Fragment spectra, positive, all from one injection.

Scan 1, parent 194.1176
top (over 60%): 107.0492 [C7H7O+ (loss of C4H9NO)] | high (25 to 60%): 135.0438 [C8H7O2+ (loss of C3H9N)] | mid (5 to 25%): 93.0699 [C7H9+ (loss of C4H7NO2)], 95.0764, 105.0716, 108.0798 [C7H10N+ (loss of C4H6O2)], 113.9639, 114.9259, 116.9850, 126.9718, 133.0295, 136.0475, 150.9360, 151.0535, 152.0470, 169.9473, 182.0924, 192.1052, 194.1213
-> Composition C11H16NO2+; not identified further. Elutes at 681 s.

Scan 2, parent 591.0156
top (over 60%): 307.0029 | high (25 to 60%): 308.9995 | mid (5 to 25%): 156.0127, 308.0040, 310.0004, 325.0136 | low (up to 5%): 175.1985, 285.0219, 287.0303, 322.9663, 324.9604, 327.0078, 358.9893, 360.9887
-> Composition C20H18Cl2N8NaO4S2+; not identified further. Class: Benzene and substituted derivatives. Elutes at 217 s.

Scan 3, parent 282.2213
top (over 60%): 134.0971 [C9H12N+ (loss of C11H16)], 282.2216 [C20H28N+ precursor] | mid (5 to 25%): 106.0650 [C7H8N+ (loss of C13H20)], 132.9311, 135.0998, 171.0740, 178.0834, 189.8804, 197.1278, 210.1259 [C15H16N+ (loss of C5H12)], 210.8800, 211.1348, 212.1351, 228.8902, 238.8747 | low (up to 5%): 53.9560, 111.0799, 133.9760, 182.0122, 183.1160 [C14H15+ (loss of C6H13N)], 186.1087, 251.9205
-> Ion C20H28N+, likely [M+H]+ of C20H27N; structure open. Class: Benzene and substituted derivatives. Elutes at 739 s.
Candidates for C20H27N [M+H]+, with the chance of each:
  DBDPA, CC(C)(C)c1ccc(Nc2ccc(C(C)(C)C)cc2)cc1 (43%)
  N-phenyl-4-(2,4,4-trimethylpentan-2-yl)aniline, CC(C)(C)CC(C)(C)c1ccc(Nc2ccccc2)cc1 (4%)
  other (53%)

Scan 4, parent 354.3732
top (over 60%): 354.3732 [C23H48NO+ precursor] | high (25 to 60%): 284.2956 [C18H38NO+ (loss of C5H10)] | mid (5 to 25%): 158.1512, 285.3027 | low (up to 5%): 95.0844 [C7H11+], 102.0887, 107.0904, 108.0904, 109.0993, 116.1078 [C6H14NO+], 130.1259, 144.1398, 168.0071, 171.1443, 172.1703 [C10H22NO+ (loss of C13H26)], 181.0534, 184.2071 [C12H26N+ (loss of C11H22O)], 228.2310 [C14H30NO+ (loss of C9H18)], 269.1572, 287.1291, 292.7952, 352.3540
-> Ion C23H48NO+, likely [M+H]+ of C23H47NO; structure open. Class: Fatty Acyls. Elutes at 832 s.
Candidates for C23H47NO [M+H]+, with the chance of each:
  amylamine-C18:0, CCCCCCCCCCCCCCCCCC(=O)NCCCCC (7%)
  N-(3-methylbutyl)octadecanamide, CCCCCCCCCCCCCCCCCC(=O)NCCC(C)C (6%)
  other (87%)

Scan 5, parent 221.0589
top (over 60%): 108.0677, 186.0901 | high (25 to 60%): 107.0599 [C6H7N2+ (loss of C4H3ClN2)], 185.0823 [C10H9N4+ (loss of HCl)] | mid (5 to 25%): 130.0657 [C9H8N+ (loss of CH2ClN3)], 140.9788, 147.0807, 158.0705 [C9H8N3+ (loss of CH2ClN)], 159.0809, 169.0630, 170.0713 [C10H8N3+ (loss of H2ClN)], 171.0737, 184.0676, 185.1684, 187.0898, 187.1210, 221.0578 [C10H10ClN4+ precursor] | low (up to 5%): 93.0675, 97.9680, 131.0128, 186.1313, 188.0984
-> Ion C10H10ClN4+, likely [M+H]+ of C10H9ClN4; structure open. Elutes at 66 s.
Candidates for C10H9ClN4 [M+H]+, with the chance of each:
  4-N-(6-chloropyridazin-3-yl)benzene-1,4-diamine, Nc1ccc(Nc2ccc(Cl)nn2)cc1 (22%)
  other (78%)

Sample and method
Mass spectrometer: maXis
Run details: a blank or control run
Material: stool
Method: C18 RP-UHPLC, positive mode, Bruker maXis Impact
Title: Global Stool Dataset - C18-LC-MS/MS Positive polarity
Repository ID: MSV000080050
